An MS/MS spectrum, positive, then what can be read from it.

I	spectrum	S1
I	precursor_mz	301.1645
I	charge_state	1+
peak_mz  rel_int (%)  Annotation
72.9569  87
113.0600  100  C6H9O2+
139.1111  80  C9H15O+
176.1764  76
Call: Ion formula C15H25O6+; adduct and structure open. This ion alone may not settle the call. tR 25 s. CE 30.

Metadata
Organism or sample type: Caenorhabditis elegans
Mass spectrometer: Thermo Orbitrap ID-X Tribrid
Medium: NGM plates with OP50, 51 mM NaCl
Method: positive mode lipidomics, C18
Material: whole worms (day 1 adults)
Time: day 1 adult
Genotype: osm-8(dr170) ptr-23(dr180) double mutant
Run details: sample source: C.Elegans tissue
Project: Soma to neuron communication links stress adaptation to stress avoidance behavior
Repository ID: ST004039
